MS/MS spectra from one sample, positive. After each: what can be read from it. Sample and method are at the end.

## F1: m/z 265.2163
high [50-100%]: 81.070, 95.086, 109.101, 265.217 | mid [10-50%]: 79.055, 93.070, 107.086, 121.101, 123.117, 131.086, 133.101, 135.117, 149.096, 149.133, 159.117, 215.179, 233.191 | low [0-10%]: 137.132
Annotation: Ion formula C17H29O2+; adduct and structure open. Likely class: Fatty Acyls. tR 10.7 min.

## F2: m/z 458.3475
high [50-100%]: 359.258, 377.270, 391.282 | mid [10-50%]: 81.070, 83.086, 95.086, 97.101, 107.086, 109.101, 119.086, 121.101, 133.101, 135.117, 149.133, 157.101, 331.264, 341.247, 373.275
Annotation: Main product ions: 377.270 C23H37O4+, 359.258 C23H35O3+, 81.070 C6H9+. C25H48NO6+; most likely C25H44O6 as [M+NH4]+. No structure assigned. tR 10.7 min.

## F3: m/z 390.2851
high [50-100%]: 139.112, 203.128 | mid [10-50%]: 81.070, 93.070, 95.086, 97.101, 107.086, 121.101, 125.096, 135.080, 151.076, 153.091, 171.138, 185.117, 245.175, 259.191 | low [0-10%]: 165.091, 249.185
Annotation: Fragment formulas: 203.128 C10H19O4+, 171.138 C10H19O2+, 139.112 C9H15O+, 125.096 C8H13O+. C20H40NO6+; most likely C20H36O6 as [M+NH4]+. No structure assigned. Likely class: Fatty Acyls. tR 10.7 min.

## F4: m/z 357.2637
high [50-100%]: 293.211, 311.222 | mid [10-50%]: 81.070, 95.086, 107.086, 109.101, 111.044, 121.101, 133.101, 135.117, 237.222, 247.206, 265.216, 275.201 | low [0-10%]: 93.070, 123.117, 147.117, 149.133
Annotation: Main product ions: 311.222 C18H31O4+, 293.211 C18H29O3+, 237.222 C16H29O+. C20H37O5+; most likely C20H36O5 as [M+H]+. No structure assigned. tR 10.7 min.

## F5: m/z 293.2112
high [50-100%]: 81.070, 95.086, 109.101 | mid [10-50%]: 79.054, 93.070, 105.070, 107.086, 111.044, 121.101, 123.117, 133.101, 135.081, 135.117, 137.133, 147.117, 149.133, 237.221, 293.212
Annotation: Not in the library, but it fragments like FA 18:3 offset by +13.9793 = +O -H2. Formula C18H28O3, [M+H]+. Most simply CH2 oxidized to a carbonyl, position undetermined. The link is tentative. May be an in-source fragment of F4. tR 10.7 min.

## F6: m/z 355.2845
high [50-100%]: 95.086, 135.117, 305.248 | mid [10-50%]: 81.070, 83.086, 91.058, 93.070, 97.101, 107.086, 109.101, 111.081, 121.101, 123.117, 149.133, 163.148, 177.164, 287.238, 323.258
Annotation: Peaks explained: 305.248 C20H33O2+, 95.086 C7H11+. C21H39O4+; most likely C21H38O4 as [M+H]+. No structure assigned. tR 10.7 min.

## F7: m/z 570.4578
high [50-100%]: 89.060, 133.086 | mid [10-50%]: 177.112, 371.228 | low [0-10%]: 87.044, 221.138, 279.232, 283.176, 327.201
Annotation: Peaks explained: 371.228 C16H35O9+, 133.086 C6H13O3+, 89.060 C4H9O2+. C29H64NO9+; most likely C29H60O9 as [M+NH4]+. No structure assigned. Likely class: Organooxygen compounds. tR 10.7 min.
Candidates for C29H60O9 [M+NH4]+, with the chance of each: CCCCCCCCCCCC(C)OCCOCCOCCOCCOCCOCCOCCOCCO, p=26% | CCCCCCCCCCCCCOCCOCCOCCOCCOCCOCCOCCOCCO, p=14% | CCCCCCCCCCC(CC)OCCOCCOCCOCCOCCOCCOCCOCCO (in silico), p=4% | CCCCCCC(CCCCCC)OCCOCCOCCOCCOCCOCCOCCOCCO (in silico), p=3% | something else, p=53%

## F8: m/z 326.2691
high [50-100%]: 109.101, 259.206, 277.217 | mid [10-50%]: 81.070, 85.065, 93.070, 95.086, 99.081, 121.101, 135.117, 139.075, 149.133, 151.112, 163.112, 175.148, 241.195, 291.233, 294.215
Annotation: Ion formula C19H36NO3+; adduct and structure open. tR 10.7 min.

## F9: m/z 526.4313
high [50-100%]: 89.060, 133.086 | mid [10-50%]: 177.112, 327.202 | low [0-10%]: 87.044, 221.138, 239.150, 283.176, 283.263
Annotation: C27H60NO8+; most likely C27H56O8 as [M+NH4]+. No structure assigned. Likely class: Organooxygen compounds. tR 10.7 min.
Candidates for C27H56O8 [M+NH4]+, with the chance of each: CCCCCCCCCCCCCOCCOCCOCCOCCOCCOCCOCCO, p=19% | CCCCCCCCCCCC(C)OCCOCCOCCOCCOCCOCCOCCO (in silico), p=10% | something else, p=71%

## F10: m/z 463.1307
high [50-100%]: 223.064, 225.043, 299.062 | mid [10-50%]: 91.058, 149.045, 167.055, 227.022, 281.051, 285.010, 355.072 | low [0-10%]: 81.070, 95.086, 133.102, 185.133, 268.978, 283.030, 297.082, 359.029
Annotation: C23H25F3N2O5S, [M+H-2H2O]+, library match (level 2). SMILES CC1CN(c2ccc(OC(F)(F)F)cc2)CC(C)N1S(=O)(=O)c1cccc2c1CC(C(=O)O)C2 A positional isomer or stereoisomer could give the same spectrum. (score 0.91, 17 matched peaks). tR 10.7 min.

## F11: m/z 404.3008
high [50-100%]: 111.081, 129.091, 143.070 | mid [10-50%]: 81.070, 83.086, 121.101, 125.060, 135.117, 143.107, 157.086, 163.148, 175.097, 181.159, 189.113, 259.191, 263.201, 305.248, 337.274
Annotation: C21H42NO6+; most likely C21H38O6 as [M+NH4]+. No structure assigned. tR 10.7 min.

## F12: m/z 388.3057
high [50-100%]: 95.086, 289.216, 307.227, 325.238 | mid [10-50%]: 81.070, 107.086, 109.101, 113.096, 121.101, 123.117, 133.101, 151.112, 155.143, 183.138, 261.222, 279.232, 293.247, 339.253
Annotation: Ion formula C21H42NO5+; adduct and structure open. tR 10.8 min.

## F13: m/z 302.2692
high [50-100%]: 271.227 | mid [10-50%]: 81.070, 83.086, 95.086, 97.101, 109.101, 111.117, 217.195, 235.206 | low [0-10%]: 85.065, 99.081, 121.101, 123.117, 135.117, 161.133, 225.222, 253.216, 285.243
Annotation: Peaks explained: 271.227 C16H31O3+, 217.195 C16H25+, 97.101 C7H13+. Ion formula C17H36NO3+; adduct and structure open. tR 10.8 min.

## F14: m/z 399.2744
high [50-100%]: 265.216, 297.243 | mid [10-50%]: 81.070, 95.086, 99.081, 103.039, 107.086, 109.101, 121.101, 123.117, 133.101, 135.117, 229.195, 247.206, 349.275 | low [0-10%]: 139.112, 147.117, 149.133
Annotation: Main product ions: 297.243 C18H33O3+, 265.216 C17H29O2+. C22H39O6+; most likely C22H38O6 as [M+H]+. No structure assigned. tR 10.8 min.

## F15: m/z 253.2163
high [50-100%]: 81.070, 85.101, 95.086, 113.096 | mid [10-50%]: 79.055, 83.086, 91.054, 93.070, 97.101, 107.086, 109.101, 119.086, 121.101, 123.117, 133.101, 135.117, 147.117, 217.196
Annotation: Ion formula C16H29O2+; adduct and structure open. tR 10.8 min.

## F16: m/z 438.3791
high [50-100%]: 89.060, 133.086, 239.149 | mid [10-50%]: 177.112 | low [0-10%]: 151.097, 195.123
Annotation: C23H52NO6+; most likely C23H48O6 as [M+NH4]+. No structure assigned. Likely class: Organooxygen compounds. tR 10.8 min.
Candidates for C23H48O6 [M+NH4]+, with the chance of each: 2-[2-[2-[2-(2-tridecoxyethoxy)ethoxy]ethoxy]ethoxy]ethanol, CCCCCCCCCCCCCOCCOCCOCCOCCOCCO, p=22% | CCCCCCCCCCCC(C)OCCOCCOCCOCCOCCO (in silico), p=5% | something else, p=73%

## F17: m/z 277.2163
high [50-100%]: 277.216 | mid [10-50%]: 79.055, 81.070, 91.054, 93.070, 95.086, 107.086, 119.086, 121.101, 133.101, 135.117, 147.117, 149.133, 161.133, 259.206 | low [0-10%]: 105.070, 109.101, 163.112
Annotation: Ion formula C18H29O2+; adduct and structure open. tR 10.8 min.

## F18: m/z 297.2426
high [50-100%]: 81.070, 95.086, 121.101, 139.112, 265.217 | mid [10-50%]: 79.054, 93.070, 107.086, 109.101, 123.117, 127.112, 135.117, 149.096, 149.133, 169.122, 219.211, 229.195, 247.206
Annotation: Ion formula C18H33O3+; adduct and structure open. tR 10.8 min.

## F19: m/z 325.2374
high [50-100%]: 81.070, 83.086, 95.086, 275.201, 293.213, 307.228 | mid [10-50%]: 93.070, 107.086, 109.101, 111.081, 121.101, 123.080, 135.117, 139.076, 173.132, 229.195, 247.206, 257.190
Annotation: Assigned ions: 275.201 C18H27O2+, 95.086 C7H11+, 83.086 C6H11+, 81.070 C6H9+. Ion formula C19H33O4+; adduct and structure open. tR 10.8 min.

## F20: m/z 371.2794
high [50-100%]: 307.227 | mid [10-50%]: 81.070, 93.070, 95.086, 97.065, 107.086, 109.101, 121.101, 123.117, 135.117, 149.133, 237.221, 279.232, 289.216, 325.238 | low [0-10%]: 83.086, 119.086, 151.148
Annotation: C21H39O5+; most likely C21H38O5 as [M+H]+. No structure assigned. tR 10.8 min.

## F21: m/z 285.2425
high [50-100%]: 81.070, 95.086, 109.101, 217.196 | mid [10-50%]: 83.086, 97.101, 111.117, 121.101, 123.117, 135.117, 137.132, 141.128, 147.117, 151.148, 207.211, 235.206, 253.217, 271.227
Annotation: Ion formula C17H33O3+; adduct and structure open. tR 10.8 min.

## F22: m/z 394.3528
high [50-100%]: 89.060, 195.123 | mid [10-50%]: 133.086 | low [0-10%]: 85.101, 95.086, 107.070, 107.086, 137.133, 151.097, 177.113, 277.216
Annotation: C21H48NO5+; most likely C21H44O5 as [M+NH4]+. No structure assigned. Likely class: Organooxygen compounds. tR 10.8 min.
Candidates for C21H44O5 [M+NH4]+, with the chance of each: 2-[2-[2-(2-tridecoxyethoxy)ethoxy]ethoxy]ethanol, CCCCCCCCCCCCCOCCOCCOCCOCCO, p=13% | 2-[2-[2-(2-tridecan-7-yloxyethoxy)ethoxy]ethoxy]ethanol, CCCCCCC(CCCCCC)OCCOCCOCCOCCO, p=6% | CCCCCCCCCCCC(C)OCCOCCOCCOCCO (in silico), p=4% | something else, p=77%

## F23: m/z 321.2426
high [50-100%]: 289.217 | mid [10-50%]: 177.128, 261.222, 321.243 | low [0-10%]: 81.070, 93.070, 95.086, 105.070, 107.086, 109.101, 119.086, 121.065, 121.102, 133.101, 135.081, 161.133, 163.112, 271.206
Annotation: Ion formula C20H33O3+; adduct and structure open. tR 10.8 min.

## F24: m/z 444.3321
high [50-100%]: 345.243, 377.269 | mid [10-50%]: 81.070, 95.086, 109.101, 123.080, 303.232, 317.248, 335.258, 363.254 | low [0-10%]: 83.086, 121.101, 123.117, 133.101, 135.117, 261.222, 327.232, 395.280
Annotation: C24H46NO6+; most likely C24H42O6 as [M+NH4]+. No structure assigned. tR 10.8 min.

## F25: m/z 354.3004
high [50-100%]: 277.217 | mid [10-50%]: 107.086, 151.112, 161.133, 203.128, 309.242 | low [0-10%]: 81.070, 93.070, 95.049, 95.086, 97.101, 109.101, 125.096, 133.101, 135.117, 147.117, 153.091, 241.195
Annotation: Ion formula C21H40NO3+; adduct and structure open. tR 10.9 min.

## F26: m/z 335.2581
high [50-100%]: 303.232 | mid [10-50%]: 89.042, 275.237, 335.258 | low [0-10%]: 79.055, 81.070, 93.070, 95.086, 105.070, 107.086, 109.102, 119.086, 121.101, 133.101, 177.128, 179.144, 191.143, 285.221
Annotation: Main product ions: 303.232 C20H31O2+, 285.221 C20H29O+, 275.237 C19H31O+, 121.101 C9H13+, 107.086 C8H11+, 95.086 C7H11+. Ion formula C21H35O3+; adduct and structure open. tR 10.9 min.

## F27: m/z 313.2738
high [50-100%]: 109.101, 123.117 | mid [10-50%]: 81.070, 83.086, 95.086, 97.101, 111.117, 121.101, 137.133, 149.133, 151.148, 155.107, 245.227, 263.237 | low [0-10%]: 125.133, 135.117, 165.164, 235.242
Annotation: Assigned ions: 123.117 C9H15+, 111.117 C8H15+, 109.101 C8H13+, 95.086 C7H11+. Ion formula C19H37O3+; adduct and structure open. tR 10.9 min.

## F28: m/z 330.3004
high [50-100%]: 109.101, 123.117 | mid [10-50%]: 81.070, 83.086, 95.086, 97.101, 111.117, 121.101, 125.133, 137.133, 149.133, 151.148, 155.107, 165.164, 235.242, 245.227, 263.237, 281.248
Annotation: Ion formula C19H40NO3+; adduct and structure open. tR 10.9 min.

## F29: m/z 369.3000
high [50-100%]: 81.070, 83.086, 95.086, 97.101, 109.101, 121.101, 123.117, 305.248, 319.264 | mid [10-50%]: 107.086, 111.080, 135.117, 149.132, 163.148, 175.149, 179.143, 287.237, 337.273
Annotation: Main product ions: 305.248 C20H33O2+, 123.117 C9H15+, 121.101 C9H13+, 109.101 C8H13+. C22H41O4+; most likely C22H40O4 as [M+H]+. No structure assigned. tR 10.9 min.

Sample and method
Instrument: Q Exactive
Preparation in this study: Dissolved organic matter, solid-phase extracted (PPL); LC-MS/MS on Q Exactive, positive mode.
Material: dissolved organic matter
Method: Q Exactive, positive mode, MS2
Project: DOM Interlab-LCMS Lab1
Tags: DOM, Interlab compariso
Accession: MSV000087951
